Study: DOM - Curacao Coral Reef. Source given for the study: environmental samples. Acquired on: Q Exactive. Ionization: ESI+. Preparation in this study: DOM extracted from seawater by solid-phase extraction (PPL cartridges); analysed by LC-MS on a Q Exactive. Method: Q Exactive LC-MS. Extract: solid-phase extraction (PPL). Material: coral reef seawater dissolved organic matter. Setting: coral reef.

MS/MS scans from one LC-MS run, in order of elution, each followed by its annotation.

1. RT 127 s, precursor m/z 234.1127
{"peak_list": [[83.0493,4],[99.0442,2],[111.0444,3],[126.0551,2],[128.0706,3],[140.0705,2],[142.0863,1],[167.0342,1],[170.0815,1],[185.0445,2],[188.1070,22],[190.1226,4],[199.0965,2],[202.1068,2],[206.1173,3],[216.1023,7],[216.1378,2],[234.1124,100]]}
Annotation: Assigned ions: 216.1023 C13H14NO2+, 188.1070 C12H14NO+. The ion is C13H16NO3+.

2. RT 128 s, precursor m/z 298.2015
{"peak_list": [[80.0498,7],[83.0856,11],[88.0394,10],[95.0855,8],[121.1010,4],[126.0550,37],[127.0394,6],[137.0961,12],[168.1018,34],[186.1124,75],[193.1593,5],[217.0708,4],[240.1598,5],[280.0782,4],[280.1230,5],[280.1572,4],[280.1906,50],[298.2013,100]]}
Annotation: Fragment formulas: 280.1906 C16H26NO3+, 186.1124 C9H16NO3+, 126.0550 C6H8NO2+. The ion is C16H28NO4+.

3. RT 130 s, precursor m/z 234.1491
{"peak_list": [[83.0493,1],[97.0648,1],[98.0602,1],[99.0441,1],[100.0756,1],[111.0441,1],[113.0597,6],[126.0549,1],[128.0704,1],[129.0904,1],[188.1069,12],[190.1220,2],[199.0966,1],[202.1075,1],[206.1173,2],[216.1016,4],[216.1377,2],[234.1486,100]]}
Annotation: Main product ions: 216.1377 C14H18NO+, 190.1220 C12H16NO+, 188.1069 C12H14NO+, 113.0597 C6H9O2+. The ion is C14H20NO2+.

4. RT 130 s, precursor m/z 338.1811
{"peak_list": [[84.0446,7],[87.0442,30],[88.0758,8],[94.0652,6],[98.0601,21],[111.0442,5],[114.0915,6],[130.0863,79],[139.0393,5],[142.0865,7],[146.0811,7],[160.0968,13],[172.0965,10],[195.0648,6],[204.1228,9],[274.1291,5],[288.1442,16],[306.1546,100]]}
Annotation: Assigned ions: 306.1546 C13H24NO7+, 130.0863 C6H12NO2+, 98.0601 C5H8NO+, 87.0442 C4H7O2+. C14H28NO8+; most likely C14H27NO8 as [M+H]+. No structure assigned. Likely class: Organooxygen compounds.

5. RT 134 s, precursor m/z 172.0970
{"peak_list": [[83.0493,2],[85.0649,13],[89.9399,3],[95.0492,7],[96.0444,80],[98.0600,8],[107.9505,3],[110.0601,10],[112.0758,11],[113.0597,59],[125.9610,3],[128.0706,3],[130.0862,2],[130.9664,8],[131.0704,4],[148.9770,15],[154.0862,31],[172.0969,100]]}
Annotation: Main product ions: 154.0862 C8H12NO2+, 113.0597 C6H9O2+, 96.0444 C5H6NO+. The ion is C8H14NO3+.

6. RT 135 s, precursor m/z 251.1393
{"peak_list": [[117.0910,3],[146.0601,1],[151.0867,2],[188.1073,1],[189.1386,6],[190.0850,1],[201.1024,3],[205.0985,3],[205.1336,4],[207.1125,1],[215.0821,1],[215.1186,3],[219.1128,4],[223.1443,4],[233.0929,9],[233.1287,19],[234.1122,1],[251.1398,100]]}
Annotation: Peaks explained: 233.1287 C13H17N2O2+, 223.1443 C12H19N2O2+, 205.1336 C12H17N2O+, 189.1386 C12H17N2+. The ion is C13H19N2O3+.

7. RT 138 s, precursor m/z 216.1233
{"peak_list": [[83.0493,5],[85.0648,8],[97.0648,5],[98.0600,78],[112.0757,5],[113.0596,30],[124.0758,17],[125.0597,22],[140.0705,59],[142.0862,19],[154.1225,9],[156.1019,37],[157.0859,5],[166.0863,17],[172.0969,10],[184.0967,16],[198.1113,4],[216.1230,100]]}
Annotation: Fragment formulas: 140.0705 C7H10NO2+, 98.0600 C5H8NO+. The ion is C10H18NO4+.

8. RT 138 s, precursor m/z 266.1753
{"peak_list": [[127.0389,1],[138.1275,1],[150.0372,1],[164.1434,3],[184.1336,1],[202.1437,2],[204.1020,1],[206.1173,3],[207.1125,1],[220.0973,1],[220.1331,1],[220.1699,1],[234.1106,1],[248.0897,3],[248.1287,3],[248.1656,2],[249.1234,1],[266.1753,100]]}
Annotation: Fragment formulas: 206.1173 C12H16NO2+, 164.1434 C11H18N+. The ion is C15H24NO3+.

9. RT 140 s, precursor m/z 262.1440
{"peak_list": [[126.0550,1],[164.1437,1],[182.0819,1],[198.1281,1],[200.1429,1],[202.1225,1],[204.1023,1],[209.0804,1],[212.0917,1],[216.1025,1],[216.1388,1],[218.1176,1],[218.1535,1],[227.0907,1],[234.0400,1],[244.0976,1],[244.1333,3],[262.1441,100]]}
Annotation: The ion is C15H20NO3+.
Candidates for C15H19NO3 [M+H]+, with the chance of each: O=C1C=C2C(CCN3C(=O)CC4CCCCC243)CO1 (0.38); CC1=C2CC34OC3(C)CC3NC34C(C)CC2OC1=O (0.08); O=C1C=C2CCN3C(=O)CC4CCCCC43C2CO1 (0.08); something else (0.46)

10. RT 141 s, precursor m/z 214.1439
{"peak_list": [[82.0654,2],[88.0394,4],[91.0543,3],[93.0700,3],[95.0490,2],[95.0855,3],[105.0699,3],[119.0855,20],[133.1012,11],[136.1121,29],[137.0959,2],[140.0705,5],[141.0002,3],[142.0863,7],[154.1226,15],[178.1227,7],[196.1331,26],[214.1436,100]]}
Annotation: Assigned ions: 196.1331 C11H18NO2+, 136.1121 C9H14N+. The ion is C11H20NO3+.

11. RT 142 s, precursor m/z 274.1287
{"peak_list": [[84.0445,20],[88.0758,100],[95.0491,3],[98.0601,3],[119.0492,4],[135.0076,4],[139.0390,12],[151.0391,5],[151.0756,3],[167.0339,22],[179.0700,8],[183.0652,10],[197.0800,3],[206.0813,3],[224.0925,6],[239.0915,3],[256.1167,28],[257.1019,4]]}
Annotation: Fragment formulas: 88.0758 C4H10NO+, 84.0445 C4H6NO+. The ion is C12H20NO6+.

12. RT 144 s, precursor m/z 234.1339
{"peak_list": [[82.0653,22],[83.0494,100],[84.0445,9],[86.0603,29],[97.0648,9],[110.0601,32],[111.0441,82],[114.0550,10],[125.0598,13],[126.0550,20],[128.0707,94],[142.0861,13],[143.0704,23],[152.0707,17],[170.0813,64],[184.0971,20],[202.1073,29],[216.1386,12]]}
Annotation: Fragments: 170.0813 C8H12NO3+, 128.0707 C6H10NO2+, 111.0441 C6H7O2+, 83.0494 C5H7O+. C10H20NO5+; most likely C10H19NO5 as [M+H]+. No structure assigned. Likely class: Organooxygen compounds.
